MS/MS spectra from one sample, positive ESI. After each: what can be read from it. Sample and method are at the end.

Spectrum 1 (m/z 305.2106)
79.0545 35 C6H7+
81.0701 25 C6H9+
91.0543 47 C7H7+
93.0699 35 C7H9+
95.0857 16 C7H11+
97.0649 33 C6H9O+
105.0699 54 C8H9+
107.0856 21 C8H11+
109.0650 9 C7H9O+
109.1013 8 C8H13+
117.0699 16 C9H9+
119.0855 27 C9H11+
121.0646 7 C8H9O+
121.1012 24 C9H13+
129.0549 14 C6H9O3+
129.0699 9 C10H9+
131.0856 30 C10H11+
133.1012 28 C10H13+
135.1168 17 C10H15+
143.0854 11 C11H11+
145.1015 28 C11H13+
147.0807 14 C10H11O+
147.1168 37 C11H15+
149.0963 8 C10H13O+
157.1012 13 C12H13+
159.1165 9 C12H15+
165.0914 10 C10H13O2+
171.1169 19 C13H15+
187.1490 9 C14H19+
189.1641 12 C14H21+
205.1221 8 C13H17O2+
213.1639 44 C16H21+ (loss of C3H8O3)
231.1749 13 C16H23O+ (loss of C3H6O2)
269.1536 8
287.1633 13
305.2095 100 C19H29O3+ precursor
Interpretation: Ion formula C19H29O3+; adduct and structure open. tR 551 s.

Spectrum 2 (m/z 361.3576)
79.0544 5 C6H7+
81.0700 82 C6H9+
84.0809 7 C5H10N+
86.0964 4 C5H12N+
89.1073 3
93.0700 5 C7H9+
95.0855 21 C7H11+
107.0855 4 C8H11+
109.1011 5 C8H13+
121.1011 9 C9H13+
123.1166 2
137.1327 12 C10H17+
138.1271 5 C9H16N+
140.1435 25 C9H18N+
149.1325 4 C11H17+
157.1701 17 C9H21N2+
276.2692 3
290.2836 14 C20H36N+ (loss of C4H9N)
343.1905 3
344.3312 8 C24H42N+ (loss of NH3)
361.3580 100 C24H45N2+ precursor
Interpretation: Ion C24H45N2+, likely [M+H]+ of C24H44N2; structure open. tR 516 s.
Chance of each structure for C24H44N2 [M+H]+: CC(C)=CCCC(C)=CCCC(C)=CCN(CC=C(C)C)CCCCN (in silico): 21%; something else: 79%

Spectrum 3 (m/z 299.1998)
79.0544 13 C6H7+
81.0701 10 C6H9+
91.0544 16 C7H7+
93.0699 21 C7H9+
95.0856 36 C7H11+
101.0596 9 C5H9O2+
105.0697 18 C8H9+
107.0857 12 C8H11+
111.0444 10 C6H7O2+
117.0699 13 C9H9+
119.0855 15 C9H11+
121.1013 10 C9H13+
129.0699 29 C10H9+
131.0854 20 C10H11+
133.1011 14 C10H13+
135.1166 8 C10H15+
143.0857 23 C11H11+
145.1009 15 C11H13+
155.0857 13 C12H11+
157.1013 23 C12H13+
159.1162 12 C12H15+
169.1012 20 C13H13+
171.1168 26 C13H15+
183.1174 15 C14H15+
185.0961 9 C13H13O+
185.1325 15 C14H17+
187.1116 8 C13H15O+
197.1327 13 C15H17+
199.1483 9 C15H19+
211.1484 8 C16H19+ (loss of C4H8O2)
221.1335 10 C17H17+ (loss of C3H10O2)
225.1275 8 C16H17O+ (loss of C4H10O)
239.1789 13 C18H23+ (loss of C2H4O2)
263.1809 10
281.1897 20 C20H25O+ (loss of H2O)
299.2000 100 C20H27O2+ precursor
Interpretation: Ion formula C20H27O2+; adduct and structure open. tR 508 s.

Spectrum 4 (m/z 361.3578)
79.0545 4 C6H7+
81.0701 75 C6H9+
84.0807 8 C5H10N+
86.0965 7 C5H12N+
89.1072 2
93.0699 5 C7H9+
95.0856 20 C7H11+
105.0697 2
107.0856 6 C8H11+
109.1014 6 C8H13+
121.1010 9 C9H13+
127.0391 2
135.1167 2
137.1323 14 C10H17+
138.1275 2
140.1434 21 C9H18N+
149.1329 2
157.1699 16 C9H21N2+
159.1170 2
269.1547 2
290.2840 12 C20H36N+ (loss of C4H9N)
315.1593 2
315.1947 2
325.1795 2
343.1526 2
343.1898 5
344.3324 6 C24H42N+ (loss of NH3)
361.3579 100 C24H45N2+ precursor
Interpretation: Ion C24H45N2+, likely [M+H]+ of C24H44N2; structure open. tR 521 s.
Chance of each structure for C24H44N2 [M+H]+: CC(C)=CCCC(C)=CCCC(C)=CCN(CC=C(C)C)CCCCN (in silico): 21%; something else: 79%

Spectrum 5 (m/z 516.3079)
86.0965 20 C5H12N+
104.1070 73 C5H14NO+
124.9998 8 C2H6O4P+
184.0734 100 C5H15NO4P+
498.2974 6 C26H45NO6P+ (loss of H2O)
516.3085 14 C26H47NO7P+ precursor
Interpretation: Level 3: LPC 18:4 | C26H46NO7P | [M+H]+. Double-bond position and branching are not determined. tR 570 s.

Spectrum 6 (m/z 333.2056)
79.0545 4 C6H7+
81.0701 4 C6H9+
85.0650 21 C5H9O+
91.0543 8 C7H7+
93.0700 4 C7H9+
95.0492 32 C6H7O+
95.0856 4
97.0649 4 C6H9O+
105.0700 6 C8H9+
107.0856 3
109.0649 19 C7H9O+
113.0598 100 C6H9O2+
117.0699 7 C9H9+
119.0855 5 C9H11+
123.0804 3
129.0699 4 C10H9+
131.0856 7 C10H11+
135.0805 4 C9H11O+
141.0700 7 C11H9+
143.0857 5 C11H11+
145.1014 9 C11H13+
147.0805 3
149.0962 3
155.0857 3
157.1013 5 C12H13+
159.0808 5 C11H11O+
159.1172 4 C12H15+
161.0962 3
165.0911 6 C10H13O2+
169.1014 10 C13H13+
181.1013 3
183.1166 3
187.1118 7 C13H15O+
205.1223 5 C13H17O2+
315.1962 3
333.2068 6 C20H29O4+ precursor
Interpretation: Ion formula C20H29O4+; adduct and structure open. tR 557 s.

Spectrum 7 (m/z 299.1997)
79.0544 16 C6H7+
81.0700 18 C6H9+
91.0540 30 C7H7+
93.0699 30 C7H9+
95.0856 44 C7H11+
97.0652 14 C6H9O+
105.0699 28 C8H9+
107.0855 12 C8H11+
117.0698 32 C9H9+
119.0856 44 C9H11+
121.1015 18 C9H13+
123.0802 10 C8H11O+
129.0701 32 C10H9+
131.0853 37 C10H11+
133.1012 17 C10H13+
143.0856 43 C11H11+
145.1017 17 C11H13+
147.1167 16 C11H15+
155.0855 14 C12H11+
157.1013 51 C12H13+
159.0801 11 C11H11O+
169.1015 32 C13H13+
171.1169 45 C13H15+
181.1013 14 C14H13+
183.1173 35 C14H15+
185.1329 30 C14H17+
197.1331 28 C15H17+
199.1128 11 C14H15O+
199.1478 18 C15H19+
207.1180 15
243.1378 13 C16H19O2+ (loss of C4H8)
253.1949 10 C19H25+ (loss of CH2O2)
263.1790 14 C20H23+ (loss of 2 H2O)
281.1156 14
281.1907 51 C20H25O+ (loss of H2O)
299.2018 100 C20H27O2+ precursor
Interpretation: Ion formula C20H27O2+; adduct and structure open. tR 516 s.

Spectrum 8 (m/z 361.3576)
79.0546 4 C6H7+
81.0700 72 C6H9+
84.0809 7 C5H10N+
86.0965 5 C5H12N+
89.1074 3
93.0700 3 C7H9+
95.0855 18 C7H11+
107.0854 3 C8H11+
109.1011 4 C8H13+
121.1012 7 C9H13+
123.1167 3
135.1171 2
137.1325 10 C10H17+
138.1277 4 C9H16N+
140.1434 24 C9H18N+
149.1326 3 C11H17+
157.1701 14 C9H21N2+
276.2697 2
290.2838 13 C20H36N+ (loss of C4H9N)
344.3320 5 C24H42N+ (loss of NH3)
361.3579 100 C24H45N2+ precursor
Interpretation: Ion C24H45N2+, likely [M+H]+ of C24H44N2; structure open. tR 511 s.
Chance of each structure for C24H44N2 [M+H]+: CC(C)=CCCC(C)=CCCC(C)=CCN(CC=C(C)C)CCCCN (in silico): 21%; something else: 79%

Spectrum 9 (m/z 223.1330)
79.0545 21 C6H7+
81.0701 30 C6H9+
83.0494 4 C5H7O+
85.0286 17 C4H5O2+
91.0543 5 C7H7+
93.0700 7 C7H9+
95.0855 3
99.0441 23 C5H7O2+
101.0234 62 C4H5O3+
105.0700 7 C8H9+
107.0492 6 C7H7O+
107.0856 100 C8H11+
111.0441 13 C6H7O2+
117.0698 9 C9H9+
119.0859 3
121.0648 6 C8H9O+
121.1014 6 C9H13+
123.1168 26 C9H15+
131.0854 5 C10H11+ (loss of C3H8O3)
133.1016 4
135.0805 5 C9H11O+ (loss of C4H8O2)
135.1165 4 C10H15+ (loss of C3H4O3)
139.0757 3
143.0857 5 C11H11+ (loss of C2H8O3)
145.0651 3
145.1013 37 C11H13+ (loss of C2H6O3)
149.0237 9
149.0963 14 C10H13O+ (loss of C3H6O2)
159.1172 10 C12H15+ (loss of CH2O2 + H2O)
163.0756 29 C10H11O2+ (loss of C3H8O)
163.1118 10 C11H15O+ (loss of C2H4O2)
177.0912 9 C11H13O2+ (loss of C2H6O)
177.1275 18 C12H17O+ (loss of CH2O2)
187.1120 7 C13H15O+ (loss of 2 H2O)
205.1225 86 C13H17O2+ (loss of H2O)
223.1324 10 C13H19O3+ precursor
Interpretation: Ion formula C13H19O3+; adduct and structure open. tR 546 s.

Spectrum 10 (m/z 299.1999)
79.0545 7 C6H7+
91.0543 11 C7H7+
93.0700 14 C7H9+
95.0855 9 C7H11+
97.0649 12 C6H9O+
105.0699 12 C8H9+
107.0857 8 C8H11+
117.0700 14 C9H9+
119.0856 14 C9H11+
129.0699 14 C10H9+
131.0856 15 C10H11+
133.1012 10 C10H13+
141.0701 8 C11H9+
143.0856 12 C11H11+
145.1013 20 C11H13+
147.0807 7 C10H11O+
149.0963 9 C10H13O+
155.0859 10 C12H11+
157.1015 22 C12H13+
159.1170 13 C12H15+
161.0965 8 C11H13O+
169.1015 21 C13H13+
171.1171 15 C13H15+
183.1171 16 C14H15+
185.0964 9 C13H13O+
185.1326 16 C14H17+
187.1121 23 C13H15O+
197.1323 16 C15H17+
201.1275 10 C14H17O+ (loss of C6H10O)
211.1120 11 C15H15O+ (loss of C5H12O)
215.1433 19 C15H19O+ (loss of C5H8O)
229.1222 12 C15H17O2+ (loss of C5H10)
239.1789 10 C18H23+ (loss of C2H4O2)
263.1798 9 C20H23+ (loss of 2 H2O)
281.1895 24 C20H25O+ (loss of H2O)
299.1998 100 C20H27O2+ precursor
Interpretation: Ion formula C20H27O2+; adduct and structure open. tR 557 s.

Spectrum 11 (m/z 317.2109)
79.0545 50 C6H7+
81.0701 59 C6H9+
91.0544 42 C7H7+
93.0700 72 C7H9+
95.0856 28 C7H11+
97.0649 48 C6H9O+
105.0700 43 C8H9+
107.0492 68 C7H7O+
107.0857 55 C8H11+
117.0699 42 C9H9+
119.0857 49 C9H11+
121.1014 78 C9H13+
129.0699 27 C10H9+
131.0857 55 C10H11+
133.1015 28 C10H13+
135.0806 23 C9H11O+
135.1167 25 C10H15+
143.0860 41 C11H11+
145.1015 68 C11H13+
147.1168 35 C11H15+
149.0964 100 C10H13O+
157.1012 28 C12H13+
159.1172 35 C12H15+
161.0968 22 C11H13O+
163.1120 30 C11H15O+
169.1014 39 C13H13+
171.1175 25 C13H15+
183.1171 29 C14H15+
187.1117 32 C13H15O+
189.1274 27 C13H17O+
201.1281 28 C14H17O+
203.1428 30 C14H19O+
205.1222 28 C13H17O2+
281.1895 25 C20H25O+ (loss of 2 H2O)
299.1984 51
317.2112 74 C20H29O3+ precursor
Interpretation: Ion formula C20H29O3+; adduct and structure open. tR 561 s.

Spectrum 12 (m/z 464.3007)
81.0703 24 C6H9+
84.0809 23 C5H10N+
93.0700 36 C7H9+
95.0856 27 C7H11+
105.0700 22 C8H9+
106.0500 50 C3H8NO3+
107.0856 64 C8H11+
109.1014 83 C8H13+
118.0499 20 C4H8NO3+
119.0857 23 C9H11+
121.1012 70 C9H13+
123.1167 19 C9H15+
133.1013 43 C10H13+
135.0806 34 C9H11O+
135.1169 91 C10H15+
145.1015 35 C11H13+
147.1167 44 C11H15+
149.0961 25 C10H13O+
151.1121 81 C10H15O+
157.1016 19 C12H13+
159.1171 66 C12H15+
161.1325 27 C12H17+
163.1120 23 C11H15O+
171.1171 49 C13H15+
173.1330 31 C13H17+
177.1278 26 C12H17O+
185.1323 57 C14H17+
187.1489 20 C14H19+
189.1282 20 C13H17O+
214.1440 30 C11H20NO3+
241.1948 38 C18H25+
346.2376 34 C21H32NO3+
364.2510 19
428.2796 100 C26H38NO4+ (loss of 2 H2O)
446.2910 54 C26H40NO5+ (loss of H2O)
464.3015 21 C26H42NO6+ precursor
Interpretation: Ion formula C26H42NO6+; adduct and structure open. tR 562 s.

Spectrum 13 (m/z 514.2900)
81.0701 5 C6H9+
83.0857 2
86.0965 45 C5H12N+
95.0855 9 C7H11+
104.1070 80 C5H14NO+
109.1013 4 C8H13+
124.9999 10
146.9818 82 C2H5NaO4P+
184.0735 100
309.2417 36 C19H33O3+
331.2240 7 C19H32NaO3+
455.2172 61 C21H37NaO7P+ (loss of C3H9N)
496.2843 10
514.2922 40 C24H46NNaO7P+ precursor
Interpretation: Ion formula C24H46NNaO7P+; adduct and structure open. tR 564 s.

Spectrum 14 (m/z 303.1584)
79.0544 62 C6H7+
81.0700 32 C6H9+
91.0542 100 C7H7+
93.0700 79 C7H9+
95.0492 35 C6H7O+
97.0285 30 C5H5O2+
103.0542 13 C8H7+
105.0699 28 C8H9+
107.0492 27 C7H7O+
107.0853 15 C8H11+
109.0284 56 C6H5O2+
109.0648 28 C7H9O+
117.0699 47 C9H9+
119.0856 49 C9H11+
121.0649 37 C8H9O+
129.0699 51 C10H9+
131.0856 19 C10H11+
133.0648 21 C9H9O+
135.0805 39 C9H11O+
137.0597 18 C8H9O2+
141.0699 11 C11H9+
143.0857 17 C11H11+
145.0649 45 C10H9O+
147.0805 71 C10H11O+
155.0855 16 C12H11+
157.0648 13 C11H9O+
163.0754 83 C10H11O2+
173.0596 17 C11H9O2+
173.0962 13 C12H13O+
175.0751 17 C11H11O2+
181.0862 15 C10H13O3+
191.0703 35 C11H11O3+
257.1534 15 C17H21O2+ (loss of CH2O2)
267.1380 12 C18H19O2+ (loss of 2 H2O)
285.1483 16 C18H21O3+ (loss of H2O)
303.1573 15 C18H23O4+ precursor
Interpretation: Ion formula C18H23O4+; adduct and structure open. tR 542 s.

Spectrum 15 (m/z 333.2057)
79.0544 2
91.0543 3
93.0700 6 C7H9+
105.0700 8 C8H9+
107.0856 9 C8H11+
109.0649 12 C7H9O+
119.0856 7 C9H11+
121.1013 11 C9H13+
123.0805 3
125.0962 5 C8H13O+
131.0855 4
133.1014 4 C10H13+
135.0805 7 C9H11O+
143.0856 4 C11H11+
145.1013 4 C11H13+
147.0809 3
147.1172 3
149.0963 100 C10H13O+
157.1015 9 C12H13+
161.0969 2
169.1014 4
171.1169 6 C13H15+
173.1326 4 C13H17+
175.1116 3
182.1094 2
189.1275 9 C13H17O+
195.1169 3
196.1250 3
197.1326 10 C15H17+
199.1119 4 C14H15O+
211.1483 6 C16H19+
212.1561 4
213.1638 4 C16H21+
215.1432 6 C15H19O+
255.1743 18 C18H23O+ (loss of C2H6O3)
333.2066 6 C20H29O4+ precursor
Interpretation: Ion formula C20H29O4+; adduct and structure open. tR 565 s.

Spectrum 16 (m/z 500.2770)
79.0544 23 C6H7+
81.0701 18 C6H9+
91.0543 27 C7H7+
93.0699 27 C7H9+
95.0856 22 C7H11+
97.0649 6 C6H9O+
98.9842 11 H4O4P+
105.0700 17 C8H9+
107.0856 17 C8H11+
109.1012 8 C8H13+
117.0699 17 C9H9+
119.0858 24 C9H11+
121.1013 14 C9H13+
129.0547 12 C6H9O3+
129.0701 8 C10H9+
131.0855 28 C10H11+
133.1015 15 C10H13+
135.1168 7 C10H15+
143.0858 6 C11H11+
145.1015 13 C11H13+
147.1168 8 C11H15+
155.0104 3
157.1013 4
159.1170 14 C12H15+
171.1171 7 C13H15+
173.0208 3
173.1324 8 C13H17+
183.1169 6 C14H15+
185.1324 7 C14H17+
187.1483 4
201.1636 12 C15H21+
267.2098 6 C20H27+
285.2440 22
328.2632 15 C22H34NO+
359.2587 100 C23H35O3+
482.2646 4
Interpretation: lysophosphatidylethanolamine; LPE 20:5; C25H42NO7P; [M+H]+. Double-bond position and branching are not determined. tR 584 s.

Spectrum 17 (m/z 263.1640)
79.0545 47 C6H7+
81.0337 13 C5H5O+
81.0701 83 C6H9+
91.0543 56 C7H7+
93.0700 84 C7H9+
95.0492 17 C6H7O+
95.0858 6 C7H11+
97.0649 6 C6H9O+
103.0543 13 C8H7+
105.0700 14 C8H9+
107.0492 46 C7H7O+
107.0856 16 C8H11+
109.0649 46 C7H9O+
117.0699 41 C9H9+
119.0857 25 C9H11+
121.0649 37 C8H9O+
121.1014 6 C9H13+
123.0803 9 C8H11O+
129.0698 8 C10H9+
131.0856 10 C10H11+
133.1012 8 C10H13+
135.0805 100 C9H11O+
143.0856 7 C11H11+
145.0649 36 C10H9O+
145.1015 5 C11H13+
147.0806 27 C10H11O+
149.0964 7 C10H13O+
157.1015 9 C12H13+
161.0963 19 C11H13O+
163.0755 39 C10H11O2+
175.1117 6 C12H15O+ (loss of C4H8O2)
177.0916 6 C11H13O2+ (loss of C5H10O)
181.0861 6 C10H13O3+ (loss of C6H10)
199.1482 6 C15H19+ (loss of CH2O2 + H2O)
245.1540 14 C16H21O2+ (loss of H2O)
263.1641 19 C16H23O3+ precursor
Interpretation: Ion formula C16H23O3+; adduct and structure open. tR 564 s.

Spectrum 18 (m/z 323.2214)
79.0545 24 C6H7+
81.0700 24 C6H9+
85.0649 11 C5H9O+
91.0544 42 C7H7+
93.0701 36 C7H9+
95.0856 31 C7H11+
99.0805 13 C6H11O+
105.0701 39 C8H9+
107.0856 26 C8H11+
109.1016 11 C8H13+
117.0699 14 C9H9+
119.0855 47 C9H11+
121.1012 56 C9H13+
131.0858 42 C10H11+
133.1013 100 C10H13+
135.1168 37 C10H15+
143.0856 11 C11H11+
145.1010 30 C11H13+
147.1168 79 C11H15+
149.0966 9 C10H13O+
157.1011 21 C12H13+
159.1174 14 C12H15+
161.1324 10 C12H17+
163.1120 11 C11H15O+
171.1166 31 C13H15+
179.1435 11 C12H19O+
185.1332 14
187.1487 11 C14H19+
189.1637 19 C14H21+
203.1796 26 C15H23+
213.1639 94 C16H21+
231.1745 98 C16H23O+ (loss of C3H8O3)
249.1850 11 C16H25O2+ (loss of C3H6O2)
305.1761 8
305.2109 15 C19H29O3+ (loss of H2O)
323.2202 69 C19H31O4+ precursor
Interpretation: Ion formula C19H31O4+; adduct and structure open. tR 560 s.

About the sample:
Source given for the study: environmental samples
MS platform: Q Exactive
Run details: method: C18 reverse phase, positive ESI, Q Exactive; material: seawater dissolved organic matter; latitude and longitude as deposited: 34.85 N, 121.56 W; extract: PPL solid-phase extraction, methanol elution
Title: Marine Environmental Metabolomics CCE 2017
